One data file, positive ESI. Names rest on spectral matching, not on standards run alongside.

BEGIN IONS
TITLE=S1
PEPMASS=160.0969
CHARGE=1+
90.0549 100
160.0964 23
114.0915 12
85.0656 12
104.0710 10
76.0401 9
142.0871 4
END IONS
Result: C7H14NO3+; most likely C7H13NO3 as [M+H]+. No structure assigned. Class: Carboxylic acids and derivatives. Confidence 0.99. Observed at 2.1 min.
Annotated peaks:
76.0401 C2H6NO2+
85.0656 C5H9O+
90.0549 C3H8NO2+
104.0710 C4H10NO2+
114.0915 C6H12NO+
142.0871 C7H12NO2+
160.0964 precursor

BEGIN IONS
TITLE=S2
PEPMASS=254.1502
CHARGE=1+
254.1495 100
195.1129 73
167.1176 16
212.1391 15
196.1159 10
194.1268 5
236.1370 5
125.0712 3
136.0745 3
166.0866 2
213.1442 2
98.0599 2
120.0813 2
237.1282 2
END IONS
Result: C12H20N3O3+; most likely C12H19N3O3 as [M+H]+. No structure assigned. Class: Carboxylic acids and derivatives. Confidence 0.96. Observed at 2.1 min.
Annotated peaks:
125.0712 C6H9N2O+
167.1176 C9H15N2O+
195.1129 C10H15N2O2+
212.1391 C10H18N3O2+
254.1495 precursor
Candidates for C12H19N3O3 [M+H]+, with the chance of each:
CC(=O)NCCCC1NC(=O)C2CCCN2C1=O (in silico): 0.22
not listed: 0.78

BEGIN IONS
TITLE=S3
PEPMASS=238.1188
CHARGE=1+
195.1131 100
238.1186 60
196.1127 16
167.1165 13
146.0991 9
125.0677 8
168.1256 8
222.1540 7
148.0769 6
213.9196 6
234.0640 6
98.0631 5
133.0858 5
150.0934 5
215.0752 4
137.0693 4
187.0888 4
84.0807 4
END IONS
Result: Ion formula C11H16N3O3+; adduct and structure open. This ion alone may not settle the call. Confidence 0.91. Observed at 1.9 min.
Annotated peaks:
84.0807 C5H10N+
195.1131 C10H15N2O2+
238.1186 precursor

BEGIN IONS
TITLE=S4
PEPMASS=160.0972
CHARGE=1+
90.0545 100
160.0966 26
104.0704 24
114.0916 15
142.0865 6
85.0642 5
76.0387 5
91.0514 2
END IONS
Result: C7H14NO3+; most likely C7H13NO3 as [M+H]+. No structure assigned. Class: Carboxylic acids and derivatives. Confidence 0.99. Observed at 2.1 min.
Annotated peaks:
76.0387 C2H6NO2+
85.0642 C5H9O+
90.0545 C3H8NO2+
104.0704 C4H10NO2+
114.0916 C6H12NO+
142.0865 C7H12NO2+
160.0966 precursor

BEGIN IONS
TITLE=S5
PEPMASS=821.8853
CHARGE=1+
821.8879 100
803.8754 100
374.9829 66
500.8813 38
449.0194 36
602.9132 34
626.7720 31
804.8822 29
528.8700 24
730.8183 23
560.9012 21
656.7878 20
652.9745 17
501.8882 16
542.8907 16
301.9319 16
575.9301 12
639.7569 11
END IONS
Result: Precursor ion composition ; no structure assigned. Observed at 1.9 min.

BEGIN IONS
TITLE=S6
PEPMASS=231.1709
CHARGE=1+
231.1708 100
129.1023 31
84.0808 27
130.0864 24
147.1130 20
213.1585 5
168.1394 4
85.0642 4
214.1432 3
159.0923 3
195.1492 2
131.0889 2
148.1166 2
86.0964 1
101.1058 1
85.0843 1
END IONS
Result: Ion formula C11H23N2O3+; adduct and structure open. Class: Carboxylic acids and derivatives. Confidence 1.00. Observed at 2.0 min.
Annotated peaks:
84.0808 C5H10N+
85.0642 C5H9O+
86.0964 C5H12N+
129.1023 C6H13N2O+
130.0864 C6H12NO2+
147.1130 C6H15N2O2+
195.1492 C11H19N2O+
214.1432 C11H20NO3+
231.1708 precursor

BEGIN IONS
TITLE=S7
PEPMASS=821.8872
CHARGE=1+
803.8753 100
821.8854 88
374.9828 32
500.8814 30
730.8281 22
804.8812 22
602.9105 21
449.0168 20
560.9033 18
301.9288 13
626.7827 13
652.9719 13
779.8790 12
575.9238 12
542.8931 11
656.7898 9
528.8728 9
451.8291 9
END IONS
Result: Formula only (level 4): ion ; adduct uncertain. Observed at 1.9 min.

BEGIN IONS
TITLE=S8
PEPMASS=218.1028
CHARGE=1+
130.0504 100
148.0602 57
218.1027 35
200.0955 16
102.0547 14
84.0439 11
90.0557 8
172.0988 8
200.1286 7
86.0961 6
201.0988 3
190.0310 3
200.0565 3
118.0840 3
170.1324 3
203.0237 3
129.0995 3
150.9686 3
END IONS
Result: C9H16NO5+; most likely C9H15NO5 as [M+H]+. No structure assigned. Class: Carboxylic acids and derivatives. Confidence 0.93. Observed at 1.9 min.
Annotated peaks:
84.0439 C4H6NO+
86.0961 C5H12N+
90.0557 C3H8NO2+
102.0547 C4H8NO2+
130.0504 C5H8NO3+
148.0602 C5H10NO4+
218.1027 precursor
Candidates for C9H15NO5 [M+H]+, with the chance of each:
2-(butanoylamino)pentanedioic acid, CCCC(=O)NC(CCC(=O)O)C(=O)O: 0.41
not listed: 0.59

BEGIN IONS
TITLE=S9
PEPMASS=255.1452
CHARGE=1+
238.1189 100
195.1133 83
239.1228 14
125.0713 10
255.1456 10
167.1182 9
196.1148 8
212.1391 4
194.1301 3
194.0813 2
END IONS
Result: C11H19N4O3+; most likely C11H18N4O3 as [M+H]+. No structure assigned. Confidence 0.77. Observed at 2.0 min.
Annotated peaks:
125.0713 C6H9N2O+
167.1182 C9H15N2O+
195.1133 C10H15N2O2+
238.1189 C11H16N3O3+
255.1456 precursor
Candidates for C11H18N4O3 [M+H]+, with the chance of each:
NC(=O)NCCCC1NC(=O)C2CCCN2C1=O (in silico): 0.22
not listed: 0.78

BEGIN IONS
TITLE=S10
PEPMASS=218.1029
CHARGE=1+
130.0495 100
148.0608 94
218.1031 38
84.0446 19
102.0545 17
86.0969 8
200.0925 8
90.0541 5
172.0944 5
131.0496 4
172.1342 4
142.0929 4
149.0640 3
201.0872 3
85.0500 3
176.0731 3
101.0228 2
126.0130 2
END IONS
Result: C9H16NO5+; most likely C9H15NO5 as [M+H]+. No structure assigned. Class: Carboxylic acids and derivatives. Confidence 0.95. Observed at 1.9 min.
Annotated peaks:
84.0446 C4H6NO+
86.0969 C5H12N+
90.0541 C3H8NO2+
102.0545 C4H8NO2+
130.0495 C5H8NO3+
148.0608 C5H10NO4+
200.0925 C9H14NO4+
218.1031 precursor
Candidates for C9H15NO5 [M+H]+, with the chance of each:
2-(butanoylamino)pentanedioic acid, CCCC(=O)NC(CCC(=O)O)C(=O)O: 0.42
not listed: 0.58

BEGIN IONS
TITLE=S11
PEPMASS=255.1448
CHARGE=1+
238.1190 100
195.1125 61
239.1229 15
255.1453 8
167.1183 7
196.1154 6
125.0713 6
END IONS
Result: C11H19N4O3+; most likely C11H18N4O3 as [M+H]+. No structure assigned. Confidence 0.78. Observed at 2.0 min.
Annotated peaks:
125.0713 C6H9N2O+
167.1183 C9H15N2O+
195.1125 C10H15N2O2+
238.1190 C11H16N3O3+
255.1453 precursor
Candidates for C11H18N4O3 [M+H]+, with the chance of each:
NC(=O)NCCCC1NC(=O)C2CCCN2C1=O (in silico): 0.22
not listed: 0.78

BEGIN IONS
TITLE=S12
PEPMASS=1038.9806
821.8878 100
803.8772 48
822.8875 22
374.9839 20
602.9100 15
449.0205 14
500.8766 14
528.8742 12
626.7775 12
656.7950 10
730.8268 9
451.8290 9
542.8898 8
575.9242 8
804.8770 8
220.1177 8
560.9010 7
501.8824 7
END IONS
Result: Unknown. Observed at 1.9 min.

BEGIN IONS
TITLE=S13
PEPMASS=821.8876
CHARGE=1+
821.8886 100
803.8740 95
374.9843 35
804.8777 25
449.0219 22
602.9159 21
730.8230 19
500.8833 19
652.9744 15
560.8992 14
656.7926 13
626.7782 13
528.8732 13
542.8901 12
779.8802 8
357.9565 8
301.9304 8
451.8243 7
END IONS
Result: Precursor ion composition ; no structure assigned. Observed at 1.9 min.

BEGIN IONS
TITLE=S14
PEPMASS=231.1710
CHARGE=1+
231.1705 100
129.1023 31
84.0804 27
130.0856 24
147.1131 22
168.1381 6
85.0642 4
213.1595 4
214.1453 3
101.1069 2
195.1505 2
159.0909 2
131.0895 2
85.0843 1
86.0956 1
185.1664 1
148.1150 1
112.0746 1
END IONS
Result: C11H23N2O3+; most likely C11H22N2O3 as [M+H]+. No structure assigned. Class: Carboxylic acids and derivatives. Confidence 0.99. Observed at 2.0 min.
Annotated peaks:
84.0804 C5H10N+
85.0642 C5H9O+
86.0956 C5H12N+
101.1069 C5H13N2+
129.1023 C6H13N2O+
130.0856 C6H12NO2+
147.1131 C6H15N2O2+
168.1381 C10H18NO+
213.1595 C11H21N2O2+
231.1705 precursor
Candidates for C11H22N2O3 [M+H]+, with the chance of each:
6-amino-2-(3-methylbutanoylamino)hexanoic acid, CC(C)CC(=O)NC(CCCCN)C(=O)O: 0.12
Lys-C5:0, CCCCC(=O)NC(CCCCN)C(=O)O (in silico): 0.12
2-amino-6-(pentanoylamino)hexanoic acid, CCCCC(=O)NCCCCC(N)C(=O)O (in silico): 0.03
not listed: 0.73

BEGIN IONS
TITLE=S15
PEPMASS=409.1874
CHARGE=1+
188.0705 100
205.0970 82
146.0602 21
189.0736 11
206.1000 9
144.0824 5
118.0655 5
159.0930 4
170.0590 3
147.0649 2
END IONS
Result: Ion formula C22H25N4O4+; adduct and structure open. Class: Indoles and derivatives. Confidence 0.99. Observed at 2.1 min.
Annotated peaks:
118.0655 C8H8N+
146.0602 C9H8NO+
188.0705 C11H10NO2+
205.0970 C11H13N2O2+

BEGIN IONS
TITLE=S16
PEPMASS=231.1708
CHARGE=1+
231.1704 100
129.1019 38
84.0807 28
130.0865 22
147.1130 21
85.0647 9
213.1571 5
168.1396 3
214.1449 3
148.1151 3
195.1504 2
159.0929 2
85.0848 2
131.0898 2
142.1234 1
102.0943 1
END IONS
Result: Ion formula C11H23N2O3+; adduct and structure open. Class: Carboxylic acids and derivatives. Confidence 1.00. Observed at 2.0 min.
Annotated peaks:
84.0807 C5H10N+
85.0647 C5H9O+
129.1019 C6H13N2O+
130.0865 C6H12NO2+
147.1130 C6H15N2O2+
231.1704 precursor

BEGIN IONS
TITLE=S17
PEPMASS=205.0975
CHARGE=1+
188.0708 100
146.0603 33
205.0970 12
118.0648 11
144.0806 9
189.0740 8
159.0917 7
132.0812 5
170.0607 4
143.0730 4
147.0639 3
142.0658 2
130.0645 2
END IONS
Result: C11H12N2O2, seen as [M+H]+. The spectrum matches Tryptophan, c12ccccc1c(CC(N)C(=O)O)c[nH]2 (MSI level 2). The spectrum does not separate it from O=C(O)CNCc1c[nH]c2ccccc12. Compound class: Organoheterocyclic compounds > Indoles and derivatives. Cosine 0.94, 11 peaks. Observed at 2.1 min.
Annotated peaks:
118.0648 C8H8N+
130.0645 C9H8N+
132.0812 C9H10N+
142.0658 C10H8N+
144.0806 C10H10N+
146.0603 C9H8NO+
159.0917 C10H11N2+
170.0607 C11H8NO+
188.0708 C11H10NO2+
205.0970 precursor

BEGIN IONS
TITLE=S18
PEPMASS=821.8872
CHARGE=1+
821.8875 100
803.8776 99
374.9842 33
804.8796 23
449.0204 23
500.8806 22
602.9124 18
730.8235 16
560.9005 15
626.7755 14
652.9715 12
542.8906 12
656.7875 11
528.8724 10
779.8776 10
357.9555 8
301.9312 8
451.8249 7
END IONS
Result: Level 3: C19H26I3N3O9 | [M+H]+ | Iohexol or isomer | N(CC(O)CO)(C(C)=O)c1c(I)c(C(=O)NCC(O)CO)c(I)c(C(=O)NCC(O)CO)c1I. Class: Benzenoids / Benzene and substituted derivatives. Observed at 2.0 min.

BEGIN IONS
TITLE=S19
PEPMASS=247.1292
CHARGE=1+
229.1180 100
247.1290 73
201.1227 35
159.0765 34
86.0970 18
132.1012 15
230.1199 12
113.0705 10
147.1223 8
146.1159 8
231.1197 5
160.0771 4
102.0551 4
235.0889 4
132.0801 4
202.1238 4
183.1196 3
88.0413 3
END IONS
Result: C10H19N2O5+; most likely C10H18N2O5 as [M+H]+. No structure assigned. Class: Carboxylic acids and derivatives. Confidence 0.93. Observed at 1.9 min.
Annotated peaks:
86.0970 C5H12N+
113.0705 C5H9N2O+
132.1012 C6H14NO2+
159.0765 C6H11N2O3+
201.1227 C9H17N2O3+
229.1180 C10H17N2O4+
247.1290 precursor

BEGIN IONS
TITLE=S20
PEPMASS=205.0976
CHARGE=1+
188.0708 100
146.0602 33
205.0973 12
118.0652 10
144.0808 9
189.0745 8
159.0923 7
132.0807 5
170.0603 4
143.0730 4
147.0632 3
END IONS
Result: Tryptophan, C11H12N2O2, [M+H]+, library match (level 2). SMILES NC(Cc1c[nH]c2ccccc12)C(=O)O Ambiguous: O=C(O)CNCc1c[nH]c2ccccc12 fits too. Belongs to Indoles and derivatives. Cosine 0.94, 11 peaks. Observed at 2.1 min.
Annotated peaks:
118.0652 C8H8N+
132.0807 C9H10N+
144.0808 C10H10N+
146.0602 C9H8NO+
159.0923 C10H11N2+
170.0603 C11H8NO+
188.0708 C11H10NO2+
205.0973 precursor

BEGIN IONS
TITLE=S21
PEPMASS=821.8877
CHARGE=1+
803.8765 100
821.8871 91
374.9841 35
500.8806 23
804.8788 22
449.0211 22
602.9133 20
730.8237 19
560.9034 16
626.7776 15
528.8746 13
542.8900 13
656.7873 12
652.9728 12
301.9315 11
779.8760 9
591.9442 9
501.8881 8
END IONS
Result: C19H26I3N3O9, [M+H]+: Iohexol or an isomer (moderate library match). C(O)(CO)CNC(=O)c1c(I)c(C(=O)NCC(O)CO)c(I)c(N(CC(O)CO)C(C)=O)c1I. (Benzene and substituted derivatives). Observed at 2.0 min.

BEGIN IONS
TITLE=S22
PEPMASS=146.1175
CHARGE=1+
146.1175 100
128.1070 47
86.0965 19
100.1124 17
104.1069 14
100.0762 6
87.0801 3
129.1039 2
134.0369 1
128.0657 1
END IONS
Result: Ion formula C7H16NO2+; adduct and structure open. Confidence 1.00. Observed at 1.9 min.
Annotated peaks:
86.0965 C5H12N+
87.0801 C5H11O+
100.0762 C5H10NO+
100.1124 C6H14N+
104.1069 C5H14NO+
128.1070 C7H14NO+
146.1175 precursor

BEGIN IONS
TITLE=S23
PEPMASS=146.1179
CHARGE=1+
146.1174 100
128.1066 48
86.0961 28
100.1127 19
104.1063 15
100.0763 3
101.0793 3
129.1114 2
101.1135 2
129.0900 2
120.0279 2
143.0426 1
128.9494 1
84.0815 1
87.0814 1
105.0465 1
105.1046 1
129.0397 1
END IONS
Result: Ion formula C7H16NO2+; adduct and structure open. Confidence 1.00. Observed at 1.9 min.
Annotated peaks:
86.0961 C5H12N+
100.0763 C5H10NO+
100.1127 C6H14N+
104.1063 C5H14NO+
128.1066 C7H14NO+
146.1174 precursor

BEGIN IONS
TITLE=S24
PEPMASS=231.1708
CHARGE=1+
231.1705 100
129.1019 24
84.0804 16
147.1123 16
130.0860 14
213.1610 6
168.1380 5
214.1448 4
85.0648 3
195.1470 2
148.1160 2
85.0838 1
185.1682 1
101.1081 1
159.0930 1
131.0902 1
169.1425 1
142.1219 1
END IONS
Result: Ion formula C11H23N2O3+; adduct and structure open. Class: Carboxylic acids and derivatives. Confidence 1.00. Observed at 2.0 min.
Annotated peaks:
84.0804 C5H10N+
85.0648 C5H9O+
129.1019 C6H13N2O+
130.0860 C6H12NO2+
147.1123 C6H15N2O2+
168.1380 C10H18NO+
214.1448 C11H20NO3+
231.1705 precursor

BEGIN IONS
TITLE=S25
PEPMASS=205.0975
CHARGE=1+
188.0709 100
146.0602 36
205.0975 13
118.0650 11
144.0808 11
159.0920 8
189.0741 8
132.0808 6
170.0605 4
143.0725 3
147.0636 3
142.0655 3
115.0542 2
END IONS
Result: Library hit: Tryptophan; C11H12N2O2; [M+H]+; NC(Cc1c[nH]c2ccccc12)C(=O)O. Alternative with the same formula: O=C(O)CNCc1c[nH]c2ccccc12. Belongs to Organoheterocyclic compounds / Indoles and derivatives. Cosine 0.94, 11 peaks. Observed at 2.1 min.
Annotated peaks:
115.0542 C9H7+
118.0650 C8H8N+
132.0808 C9H10N+
142.0655 C10H8N+
144.0808 C10H10N+
146.0602 C9H8NO+
159.0920 C10H11N2+
170.0605 C11H8NO+
188.0709 C11H10NO2+
205.0975 precursor

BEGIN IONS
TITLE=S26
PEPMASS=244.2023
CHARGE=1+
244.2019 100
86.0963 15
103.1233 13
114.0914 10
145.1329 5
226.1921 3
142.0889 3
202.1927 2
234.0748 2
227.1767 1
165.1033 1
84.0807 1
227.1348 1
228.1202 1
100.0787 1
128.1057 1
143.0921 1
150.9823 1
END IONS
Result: Ion formula C12H26N3O2+; adduct and structure open. Class: Carboxylic acids and derivatives. Confidence 1.00. Observed at 2.1 min.
Annotated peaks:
84.0807 C5H10N+
86.0963 C5H12N+
103.1233 C5H15N2+
114.0914 C6H12NO+
145.1329 C7H17N2O+
226.1921 C12H24N3O+
244.2019 precursor

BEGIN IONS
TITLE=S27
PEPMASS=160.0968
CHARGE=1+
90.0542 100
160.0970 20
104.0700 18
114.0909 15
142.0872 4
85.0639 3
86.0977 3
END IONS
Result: C7H14NO3+; most likely C7H13NO3 as [M+H]+. No structure assigned. Class: Carboxylic acids and derivatives. Confidence 0.99. Observed at 2.0 min.
Annotated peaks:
90.0542 C3H8NO2+
104.0700 C4H10NO2+
114.0909 C6H12NO+
142.0872 C7H12NO2+
160.0970 precursor

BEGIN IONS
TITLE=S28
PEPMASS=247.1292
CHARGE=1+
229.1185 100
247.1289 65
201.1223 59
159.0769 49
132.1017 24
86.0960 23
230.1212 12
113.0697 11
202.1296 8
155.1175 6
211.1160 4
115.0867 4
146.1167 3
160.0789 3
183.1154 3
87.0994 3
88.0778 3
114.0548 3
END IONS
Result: C10H19N2O5+; most likely C10H18N2O5 as [M+H]+. No structure assigned. Class: Carboxylic acids and derivatives. Confidence 0.94. Observed at 1.9 min.
Annotated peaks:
86.0960 C5H12N+
115.0867 C5H11N2O+
132.1017 C6H14NO2+
155.1175 C8H15N2O+
159.0769 C6H11N2O3+
229.1185 C10H17N2O4+
247.1289 precursor

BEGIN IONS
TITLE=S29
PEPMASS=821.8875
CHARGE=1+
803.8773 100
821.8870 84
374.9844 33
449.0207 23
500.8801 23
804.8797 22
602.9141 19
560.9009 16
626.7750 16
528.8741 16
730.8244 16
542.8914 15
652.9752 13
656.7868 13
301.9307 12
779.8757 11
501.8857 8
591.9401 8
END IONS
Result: Tentative: Iohexol (C19H26I3N3O9, [M+H]+), CC(=O)N(CC(O)CO)c1c(I)c(C(=O)NCC(O)CO)c(I)c(C(=O)NCC(O)CO)c1I, or a close isomer. Compound class: Benzenoids > Benzene and substituted derivatives. Observed at 2.0 min.

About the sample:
Species: Homo sapiens
MS platform: maXis impact HD
Preparation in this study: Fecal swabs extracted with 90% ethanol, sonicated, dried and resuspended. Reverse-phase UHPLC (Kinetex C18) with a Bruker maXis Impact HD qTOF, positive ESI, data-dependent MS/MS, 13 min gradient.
Material: stool (fecal swab)
Extract: 90% ethanol-water
Method: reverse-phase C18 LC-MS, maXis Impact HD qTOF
Title: American Gut Phase 1 - Metabolomics
Repository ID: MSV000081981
